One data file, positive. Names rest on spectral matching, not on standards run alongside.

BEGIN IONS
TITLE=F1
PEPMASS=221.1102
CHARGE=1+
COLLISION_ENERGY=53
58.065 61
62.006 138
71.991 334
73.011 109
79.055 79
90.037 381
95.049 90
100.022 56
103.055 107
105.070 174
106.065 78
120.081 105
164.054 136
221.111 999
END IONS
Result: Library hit: Xylazine; C12H16N2S; [M+H]+; Cc1cccc(C)c1NC1=NCCCS1. Belongs to Benzene and substituted derivatives. Elutes at 5.6 min.
Peaks:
- 58.065: C3H8N+
- 62.006: CH4NS+
- 71.991: C2H2NS+
- 73.011: C3H5S+
- 90.037: C3H8NS+
- 100.022: C4H6NS+
- 103.055: C8H7+
- 105.070: C8H9+
- 106.065: C7H8N+
- 120.081: C8H10N+
- 164.054: C9H10NS+ (loss of C3H7N)
- 221.111: C12H17N2S+ (precursor)

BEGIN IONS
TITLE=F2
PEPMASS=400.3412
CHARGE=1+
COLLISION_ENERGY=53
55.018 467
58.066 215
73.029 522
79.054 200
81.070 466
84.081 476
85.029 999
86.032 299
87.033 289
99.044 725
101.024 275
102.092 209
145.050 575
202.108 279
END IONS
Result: The ion is C23H46NO4+. Elutes at 6.0 min.
Peaks:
- 55.018: C3H3O+
- 58.066: C3H8N+
- 73.029: C3H5O2+
- 79.054: C6H7+
- 81.070: C6H9+
- 84.081: C5H10N+
- 85.029: C4H5O2+
- 99.044: C5H7O2+
- 101.024: C4H5O3+
- 102.092: C5H12NO+
- 145.050: C6H9O4+
- 202.108: C9H16NO4+

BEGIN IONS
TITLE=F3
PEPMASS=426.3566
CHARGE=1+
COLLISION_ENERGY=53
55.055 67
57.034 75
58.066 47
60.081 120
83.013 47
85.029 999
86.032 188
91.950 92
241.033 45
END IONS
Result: The ion is C25H48NO4+. Likely class: Fatty Acyls. Elutes at 5.7 min.
Peaks:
- 55.055: C4H7+
- 57.034: C3H5O+
- 58.066: C3H8N+
- 60.081: C3H10N+
- 83.013: C4H3O2+
- 85.029: C4H5O2+

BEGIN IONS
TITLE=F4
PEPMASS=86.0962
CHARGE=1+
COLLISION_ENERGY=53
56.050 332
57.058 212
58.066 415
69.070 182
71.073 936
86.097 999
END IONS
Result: The ion is C5H12N+. Likely class: Organonitrogen compounds. Elutes at 5.6 min.
Peaks:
- 56.050: C3H6N+ (loss of C2H6)
- 58.066: C3H8N+ (loss of C2H4)
- 69.070: C5H9+ (loss of NH3)
- 86.097: C5H12N+ (precursor)

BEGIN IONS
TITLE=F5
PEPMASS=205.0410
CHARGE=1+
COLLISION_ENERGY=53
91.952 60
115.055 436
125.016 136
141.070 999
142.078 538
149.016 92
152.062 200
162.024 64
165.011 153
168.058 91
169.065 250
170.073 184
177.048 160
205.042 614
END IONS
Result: The ion is C12H10ClO+. Elutes at 6.2 min.
Peaks:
- 115.055: C9H7+ (loss of C3H3ClO)
- 125.016: C7H6Cl+ (loss of C5H4O)
- 141.070: C11H9+ (loss of CHClO)
- 142.078: C11H10+•
- 149.016: C9H6Cl+ (loss of C3H4O)
- 152.062: C12H8+•
- 165.011: C9H6ClO+ (loss of C3H4)
- 169.065: C12H9O+ (loss of HCl)
- 170.073: C12H10O+•
- 177.048: C11H10Cl+ (loss of CO)
- 205.042: C12H10ClO+ (precursor)
Candidates, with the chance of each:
- Clc1ccccc1C=Cc1ccco1 as [M+H]+ (in silico) 0.13
- 1-(7-chloro-1-benzofuran-2-yl)but-3-en-1-ol, C=CCC(O)c1cc2cccc(Cl)c2o1 as [M+H-H2O]+ 0.09
- 2-[(E)-2-(4-chlorophenyl)ethenyl]furan, Clc1ccc(C=Cc2ccco2)cc1 as [M+H]+ 0.08
- (7-chloro-1-benzofuran-2-yl)-cyclopropylmethanol, OC(c1cc2cccc(Cl)c2o1)C1CC1 as [M+H-H2O]+ 0.07
- not listed 0.63

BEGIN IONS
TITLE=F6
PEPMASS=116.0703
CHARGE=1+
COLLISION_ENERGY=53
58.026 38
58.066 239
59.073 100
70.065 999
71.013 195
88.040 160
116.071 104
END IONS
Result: C5H10NO2+; most likely C5H9NO2 as [M+H]+. No structure assigned. Likely class: Carboxylic acids and derivatives. Elutes at 6.3 min.
Peaks:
- 58.066: C3H8N+ (loss of C2H2O2)
- 70.065: C4H8N+ (loss of CH2O2)
- 71.013: C3H3O2+ (loss of C2H7N)
- 88.040: C3H6NO2+ (loss of C2H4)
- 116.071: C5H10NO2+ (precursor)
Candidates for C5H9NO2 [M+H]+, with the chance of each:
- Proline, O=C(O)C1CCCN1 0.40
- not listed 0.60

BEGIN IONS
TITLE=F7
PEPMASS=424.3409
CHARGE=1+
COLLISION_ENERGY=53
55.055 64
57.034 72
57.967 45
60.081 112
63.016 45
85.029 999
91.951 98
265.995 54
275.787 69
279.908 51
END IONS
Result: The ion is C25H46NO4+. Likely class: Fatty Acyls. Elutes at 6.0 min.
Peaks:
- 55.055: C4H7+
- 57.034: C3H5O+
- 60.081: C3H10N+
- 85.029: C4H5O2+

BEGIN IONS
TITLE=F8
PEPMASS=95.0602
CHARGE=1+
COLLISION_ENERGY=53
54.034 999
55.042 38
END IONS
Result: The ion is C5H7N2+. Elutes at 6.2 min.
Peaks:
- 54.034: C3H4N+ (loss of C2H3N)

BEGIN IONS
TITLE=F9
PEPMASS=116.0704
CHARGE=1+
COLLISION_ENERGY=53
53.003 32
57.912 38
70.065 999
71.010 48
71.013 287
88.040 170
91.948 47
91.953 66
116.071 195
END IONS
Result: C5H10NO2+; most likely C5H9NO2 as [M+H]+. No structure assigned. Likely class: Carboxylic acids and derivatives. Elutes at 5.9 min.
Peaks:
- 70.065: C4H8N+ (loss of CH2O2)
- 71.013: C3H3O2+ (loss of C2H7N)
- 88.040: C3H6NO2+ (loss of C2H4)
- 116.071: C5H10NO2+ (precursor)
Candidates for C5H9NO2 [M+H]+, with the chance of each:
- Proline, O=C(O)C1CCCN1 0.39
- not listed 0.61

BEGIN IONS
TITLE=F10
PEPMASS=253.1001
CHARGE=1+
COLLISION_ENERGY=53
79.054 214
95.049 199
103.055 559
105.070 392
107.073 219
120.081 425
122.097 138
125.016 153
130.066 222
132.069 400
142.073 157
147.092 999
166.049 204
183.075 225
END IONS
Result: C12H17N2O2S+; most likely C12H16N2O2S as [M+H]+. No structure assigned. Likely class: Benzene and substituted derivatives. Elutes at 6.0 min.
Peaks:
- 79.054: C6H7+
- 95.049: C6H7O+
- 103.055: C8H7+
- 105.070: C8H9+
- 107.073: C7H9N+•
- 120.081: C8H10N+
- 122.097: C8H12N+
- 130.066: C9H8N+
- 132.069: C8H8N2+•
- 147.092: C9H11N2+

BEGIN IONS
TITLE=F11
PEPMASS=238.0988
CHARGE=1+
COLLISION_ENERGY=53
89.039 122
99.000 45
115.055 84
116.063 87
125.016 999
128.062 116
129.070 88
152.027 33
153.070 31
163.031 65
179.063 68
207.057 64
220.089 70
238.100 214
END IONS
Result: [M+H]+ of Ketamine (C13H16ClNO); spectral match. N(C)C1(c2ccccc2Cl)CCCCC1=O. Compound class: Benzenoids > Benzene and substituted derivatives. Elutes at 5.7 min.
Peaks:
- 89.039: C7H5+
- 99.000: C5H4Cl+
- 115.055: C9H7+
- 125.016: C7H6Cl+ chlorobenzyl
- 128.062: C10H8+•
- 129.070: C10H9+
- 152.027: C8H7ClN+ (loss of C5H10O)
- 163.031: C10H8Cl+ (loss of C3H9NO)
- 238.100: C13H17ClNO+ (precursor)

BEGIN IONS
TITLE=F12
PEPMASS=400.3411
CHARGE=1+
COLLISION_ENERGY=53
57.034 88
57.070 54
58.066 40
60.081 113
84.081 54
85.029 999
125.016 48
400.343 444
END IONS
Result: The ion is C23H46NO4+. Likely class: Fatty Acyls. Elutes at 5.8 min.
Peaks:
- 57.034: C3H5O+
- 57.070: C4H9+
- 58.066: C3H8N+
- 60.081: C3H10N+
- 84.081: C5H10N+
- 85.029: C4H5O2+
- 400.343: C23H46NO4+ (precursor)

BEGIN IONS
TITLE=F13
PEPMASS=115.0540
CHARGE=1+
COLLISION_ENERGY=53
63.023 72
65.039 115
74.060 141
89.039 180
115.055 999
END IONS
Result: The ion is C9H7+. Elutes at 6.6 min.
Peaks:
- 63.023: C5H3+ (loss of C4H4)
- 65.039: C5H5+ (loss of C4H2)
- 89.039: C7H5+ (loss of C2H2)
- 115.055: C9H7+ (precursor)

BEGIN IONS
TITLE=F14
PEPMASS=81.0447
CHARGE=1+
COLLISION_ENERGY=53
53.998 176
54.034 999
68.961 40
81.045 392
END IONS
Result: C4H5N2+; most likely C4H4N2 as [M+H]+. No structure assigned. Elutes at 6.5 min.
Peaks:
- 54.034: C3H4N+ (loss of HCN)
- 81.045: C4H5N2+ (precursor)
Candidates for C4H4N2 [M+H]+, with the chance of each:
- Pyrimidine, c1cncnc1 0.41
- Pyrazine, c1cnccn1 0.26
- Pyridazine, c1ccnnc1 0.09
- not listed 0.24

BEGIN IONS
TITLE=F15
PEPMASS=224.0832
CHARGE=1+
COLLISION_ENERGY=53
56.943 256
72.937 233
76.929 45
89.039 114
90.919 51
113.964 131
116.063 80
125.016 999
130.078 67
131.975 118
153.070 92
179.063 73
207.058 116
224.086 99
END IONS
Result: The ion is C12H15ClNO+. Likely class: Benzene and substituted derivatives. Elutes at 5.8 min.
Peaks:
- 89.039: C7H5+
- 125.016: C7H6Cl+ (loss of C5H9NO)
- 179.063: C11H12Cl+ (loss of CH3NO)
- 207.058: C12H12ClO+ (loss of NH3)
- 224.086: C12H15ClNO+ (precursor)

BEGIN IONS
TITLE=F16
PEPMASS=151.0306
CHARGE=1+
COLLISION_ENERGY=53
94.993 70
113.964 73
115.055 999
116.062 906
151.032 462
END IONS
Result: The ion is C9H8Cl+. May be an in-source fragment. Elutes at 6.5 min.
Peaks:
- 115.055: C9H7+ (loss of HCl)
- 116.062: C9H8+•
- 151.032: C9H8Cl+ (precursor)

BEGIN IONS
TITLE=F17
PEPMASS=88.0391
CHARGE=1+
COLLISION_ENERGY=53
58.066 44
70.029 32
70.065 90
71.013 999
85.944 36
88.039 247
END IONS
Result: The ion is C3H6NO2+. Elutes at 6.3 min.
Peaks:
- 71.013: C3H3O2+ (loss of NH3)
- 88.039: C3H6NO2+ (precursor)

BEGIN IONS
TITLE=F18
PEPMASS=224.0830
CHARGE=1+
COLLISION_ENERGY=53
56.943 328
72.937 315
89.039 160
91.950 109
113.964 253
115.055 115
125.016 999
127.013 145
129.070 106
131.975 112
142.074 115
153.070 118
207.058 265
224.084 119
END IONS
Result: The ion is C12H15ClNO+. Likely class: Benzene and substituted derivatives. Elutes at 6.3 min.
Peaks:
- 89.039: C7H5+
- 115.055: C9H7+
- 125.016: C7H6Cl+ (loss of C5H9NO)
- 129.070: C10H9+ (loss of C2H6ClNO)
- 207.058: C12H12ClO+ (loss of NH3)
- 224.084: C12H15ClNO+ (precursor)

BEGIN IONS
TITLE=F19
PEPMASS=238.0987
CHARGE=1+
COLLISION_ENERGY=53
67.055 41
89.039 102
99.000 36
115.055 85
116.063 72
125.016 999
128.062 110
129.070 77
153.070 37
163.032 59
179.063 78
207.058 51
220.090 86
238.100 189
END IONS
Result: Putatively Ketamine (C13H16ClNO, [M+H]+): CNC1(c2ccccc2Cl)CCCCC1=O. Class: Benzenoids > Benzene and substituted derivatives. Elutes at 6.1 min.
Peaks:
- 67.055: C5H7+
- 89.039: C7H5+
- 99.000: C5H4Cl+
- 115.055: C9H7+
- 125.016: C7H6Cl+ chlorobenzyl
- 128.062: C10H8+•
- 129.070: C10H9+
- 163.032: C10H8Cl+ (loss of C3H9NO)
- 238.100: C13H17ClNO+ (precursor)

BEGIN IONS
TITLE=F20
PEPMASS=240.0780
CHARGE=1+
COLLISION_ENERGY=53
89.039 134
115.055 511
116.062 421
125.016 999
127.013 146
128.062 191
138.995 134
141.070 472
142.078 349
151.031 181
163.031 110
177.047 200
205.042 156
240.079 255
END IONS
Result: The ion is C12H15ClNO2+. Likely class: Benzene and substituted derivatives. Elutes at 6.4 min.
Peaks:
- 89.039: C7H5+
- 115.055: C9H7+
- 116.062: C9H8+•
- 125.016: C7H6Cl+
- 128.062: C10H8+•
- 138.995: C7H4ClO+
- 141.070: C11H9+ (loss of CH6ClNO2)
- 142.078: C11H10+•
- 151.031: C9H8Cl+ (loss of C3H7NO2)
- 163.031: C10H8Cl+ (loss of C2H7NO2)
- 177.047: C11H10Cl+ (loss of CH5NO2)
- 205.042: C12H10ClO+ (loss of H2O + NH3)
- 240.079: C12H15ClNO2+ (precursor)

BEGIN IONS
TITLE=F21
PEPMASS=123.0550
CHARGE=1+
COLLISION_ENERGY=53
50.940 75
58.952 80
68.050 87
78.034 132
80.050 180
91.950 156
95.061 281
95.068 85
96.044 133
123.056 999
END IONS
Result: C6H7N2O+; most likely C6H6N2O as [M+H]+. No structure assigned. Elutes at 5.6 min.
Peaks:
- 68.050: C4H6N+ (loss of C2HNO)
- 78.034: C5H4N+ (loss of CH3NO)
- 80.050: C5H6N+ (loss of HNCO)
- 95.061: C5H7N2+ (loss of CO)
- 96.044: C5H6NO+ (loss of HCN)
- 123.056: C6H7N2O+ (precursor)
Candidates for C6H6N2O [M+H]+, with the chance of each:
- Nicotinamide, NC(=O)c1cccnc1 0.05
- 2-amino-4-iminocyclohexa-2,5-dien-1-one, N=C1C=CC(=O)C(N)=C1 0.05
- Isonicotinamide, NC(=O)c1ccncc1 0.05
- 4,5-dihydro-1H-pyrrolo[3,4-b]pyrrol-6-one, O=C1NCc2cc[nH]c21 0.03
- not listed 0.82

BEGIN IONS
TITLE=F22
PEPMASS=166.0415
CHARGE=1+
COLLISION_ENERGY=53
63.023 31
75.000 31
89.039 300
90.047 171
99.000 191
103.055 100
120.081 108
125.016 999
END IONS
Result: The ion is C9H9ClN+. Likely class: Benzene and substituted derivatives. Elutes at 6.4 min.
Peaks:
- 89.039: C7H5+ (loss of C2H4ClN)
- 90.047: C7H6+•
- 99.000: C5H4Cl+ (loss of C4H5N)
- 103.055: C8H7+ (loss of CH2ClN)
- 125.016: C7H6Cl+ (loss of C2H3N)

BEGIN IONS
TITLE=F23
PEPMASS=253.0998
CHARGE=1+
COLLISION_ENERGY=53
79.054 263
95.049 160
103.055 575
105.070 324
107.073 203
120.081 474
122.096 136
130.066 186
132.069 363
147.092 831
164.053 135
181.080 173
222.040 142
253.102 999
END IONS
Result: C12H17N2O2S+; most likely C12H16N2O2S as [M+H]+. No structure assigned. Likely class: Benzene and substituted derivatives. Elutes at 6.2 min.
Peaks:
- 79.054: C6H7+
- 95.049: C6H7O+
- 103.055: C8H7+
- 105.070: C8H9+
- 107.073: C7H9N+•
- 120.081: C8H10N+
- 122.096: C8H12N+
- 130.066: C9H8N+
- 132.069: C8H8N2+•
- 147.092: C9H11N2+
- 164.053: C9H10NS+ (loss of C3H7NO2)
- 181.080: C9H13N2S+ (loss of C3H4O2)
- 253.102: C12H17N2O2S+ (precursor)

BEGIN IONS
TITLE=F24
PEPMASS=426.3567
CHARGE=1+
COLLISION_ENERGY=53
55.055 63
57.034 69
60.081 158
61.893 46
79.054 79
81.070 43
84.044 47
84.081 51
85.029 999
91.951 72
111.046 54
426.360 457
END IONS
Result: C25H47NO4, [M+H]+: CAR 18:1 or an isomer (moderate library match). Class: acylcarnitine. Elutes at 5.6 min.
Peaks:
- 55.055: C4H7+
- 57.034: C3H5O+
- 60.081: C3H10N+
- 81.070: C6H9+
- 85.029: C4H5O2+
- 426.360: C25H48NO4+ (precursor)

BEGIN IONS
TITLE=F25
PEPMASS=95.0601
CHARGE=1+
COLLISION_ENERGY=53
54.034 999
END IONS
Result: The ion is C5H7N2+. Elutes at 6.6 min.
Peaks:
- 54.034: C3H4N+ (loss of C2H3N)

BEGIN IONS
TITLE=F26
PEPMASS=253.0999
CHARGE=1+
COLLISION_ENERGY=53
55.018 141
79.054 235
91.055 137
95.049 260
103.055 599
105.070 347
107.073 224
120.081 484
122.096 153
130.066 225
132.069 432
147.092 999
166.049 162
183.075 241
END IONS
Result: C12H17N2O2S+; most likely C12H16N2O2S as [M+H]+. No structure assigned. Likely class: Benzene and substituted derivatives. Elutes at 5.9 min.
Peaks:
- 55.018: C3H3O+
- 79.054: C6H7+
- 91.055: C7H7+
- 95.049: C6H7O+
- 103.055: C8H7+
- 105.070: C8H9+
- 107.073: C7H9N+•
- 120.081: C8H10N+
- 122.096: C8H12N+
- 130.066: C9H8N+
- 132.069: C8H8N2+•
- 147.092: C9H11N2+

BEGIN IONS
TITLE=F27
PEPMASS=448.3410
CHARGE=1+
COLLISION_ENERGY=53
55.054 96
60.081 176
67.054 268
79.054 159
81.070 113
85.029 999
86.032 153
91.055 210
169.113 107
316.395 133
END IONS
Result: Tentative: CAR 20:4 (C27H45NO4, [M+H]+). Double-bond position and branching are not determined. (acylcarnitine). Elutes at 5.6 min.
Peaks:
- 55.054: C4H7+
- 60.081: C3H10N+
- 67.054: C5H7+
- 79.054: C6H7+
- 81.070: C6H9+
- 85.029: C4H5O2+
- 91.055: C7H7+

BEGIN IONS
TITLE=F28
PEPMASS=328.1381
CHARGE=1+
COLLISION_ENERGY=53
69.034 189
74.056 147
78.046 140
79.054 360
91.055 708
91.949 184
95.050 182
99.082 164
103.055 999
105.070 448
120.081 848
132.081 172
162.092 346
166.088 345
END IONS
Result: C15H22NO7+; most likely C15H21NO7 as [M+H]+. No structure assigned. Elutes at 5.6 min.
Peaks:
- 69.034: C4H5O+
- 79.054: C6H7+
- 91.055: C7H7+
- 95.050: C6H7O+
- 103.055: C8H7+
- 105.070: C8H9+
- 120.081: C8H10N+
- 132.081: C9H10N+
- 162.092: C10H12NO+
Candidates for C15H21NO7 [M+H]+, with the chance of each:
- O=CC(NC(Cc1ccccc1)C(=O)O)C(O)C(O)C(O)CO 0.13
- O=C(O)C(Cc1ccccc1)NC1OC(CO)C(O)C(O)C1O (in silico) 0.05
- not listed 0.82

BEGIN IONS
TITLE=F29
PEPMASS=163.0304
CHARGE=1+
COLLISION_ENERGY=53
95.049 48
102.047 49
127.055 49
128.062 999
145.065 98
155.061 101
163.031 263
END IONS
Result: The ion is C10H8Cl+. May be an in-source fragment. Elutes at 6.6 min.
Peaks:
- 127.055: C10H7+ (loss of HCl)
- 128.062: C10H8+•
- 163.031: C10H8Cl+ (precursor)

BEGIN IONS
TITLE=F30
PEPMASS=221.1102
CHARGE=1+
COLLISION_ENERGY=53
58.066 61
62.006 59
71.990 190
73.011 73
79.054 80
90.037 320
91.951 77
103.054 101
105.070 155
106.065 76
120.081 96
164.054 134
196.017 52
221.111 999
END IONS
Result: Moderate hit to Xylazine, Cc1cccc(C)c1NC1=NCCCS1; C12H16N2S as [M+H]+. The formula is firmer than the structure. Class: Benzenoids / Benzene and substituted derivatives. Elutes at 6.0 min.
Peaks:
- 58.066: C3H8N+
- 62.006: CH4NS+
- 71.990: C2H2NS+
- 73.011: C3H5S+
- 90.037: C3H8NS+
- 103.054: C8H7+
- 105.070: C8H9+
- 106.065: C7H8N+
- 120.081: C8H10N+
- 164.054: C9H10NS+ (loss of C3H7N)
- 221.111: C12H17N2S+ (precursor)

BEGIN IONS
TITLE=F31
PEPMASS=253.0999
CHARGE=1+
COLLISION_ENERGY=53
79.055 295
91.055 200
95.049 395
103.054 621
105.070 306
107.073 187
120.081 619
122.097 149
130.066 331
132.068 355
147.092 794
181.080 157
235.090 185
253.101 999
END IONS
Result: C12H17N2O2S+; most likely C12H16N2O2S as [M+H]+. No structure assigned. Likely class: Benzene and substituted derivatives. Elutes at 5.8 min.
Peaks:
- 79.055: C6H7+
- 91.055: C7H7+
- 95.049: C6H7O+
- 103.054: C8H7+
- 105.070: C8H9+
- 107.073: C7H9N+•
- 120.081: C8H10N+
- 122.097: C8H12N+
- 130.066: C9H8N+
- 132.068: C8H8N2+•
- 147.092: C9H11N2+
- 181.080: C9H13N2S+ (loss of C3H4O2)
- 235.090: C12H15N2OS+ (loss of H2O)
- 253.101: C12H17N2O2S+ (precursor)

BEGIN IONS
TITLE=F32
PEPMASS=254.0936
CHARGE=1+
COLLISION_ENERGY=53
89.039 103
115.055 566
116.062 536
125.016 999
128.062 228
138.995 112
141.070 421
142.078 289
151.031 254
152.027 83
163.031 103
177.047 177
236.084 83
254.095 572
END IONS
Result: The ion is C13H17ClNO2+. Elutes at 6.6 min.
Peaks:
- 89.039: C7H5+
- 115.055: C9H7+
- 116.062: C9H8+•
- 125.016: C7H6Cl+
- 128.062: C10H8+•
- 138.995: C7H4ClO+
- 141.070: C11H9+
- 142.078: C11H10+•
- 151.031: C9H8Cl+
- 152.027: C8H7ClN+
- 163.031: C10H8Cl+ (loss of C3H9NO2)
- 177.047: C11H10Cl+ (loss of C2H7NO2)
- 236.084: C13H15ClNO+ (loss of H2O)
- 254.095: C13H17ClNO2+ (precursor)

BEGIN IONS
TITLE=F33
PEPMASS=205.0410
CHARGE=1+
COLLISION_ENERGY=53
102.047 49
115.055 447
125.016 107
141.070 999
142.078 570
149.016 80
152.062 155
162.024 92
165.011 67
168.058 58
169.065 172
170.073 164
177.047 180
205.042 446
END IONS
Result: The ion is C12H10ClO+. May be an in-source fragment. Elutes at 6.6 min.
Peaks:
- 115.055: C9H7+ (loss of C3H3ClO)
- 125.016: C7H6Cl+ (loss of C5H4O)
- 141.070: C11H9+ (loss of CHClO)
- 142.078: C11H10+•
- 149.016: C9H6Cl+ (loss of C3H4O)
- 152.062: C12H8+•
- 165.011: C9H6ClO+ (loss of C3H4)
- 169.065: C12H9O+ (loss of HCl)
- 170.073: C12H10O+•
- 177.047: C11H10Cl+ (loss of CO)
- 205.042: C12H10ClO+ (precursor)

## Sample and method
Source: Rattus norvegicus
Acquired on: Thermo Q Exactive Orbitrap
Preparation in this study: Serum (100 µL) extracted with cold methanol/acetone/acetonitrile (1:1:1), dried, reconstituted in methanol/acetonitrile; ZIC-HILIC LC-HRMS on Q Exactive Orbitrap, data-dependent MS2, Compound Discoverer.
Treatment: vehicle (saline)
Material: serum
Health: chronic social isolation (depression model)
Time: 3 weeks treatment
Sample metadata: group: Chronic social isolation
Dataset: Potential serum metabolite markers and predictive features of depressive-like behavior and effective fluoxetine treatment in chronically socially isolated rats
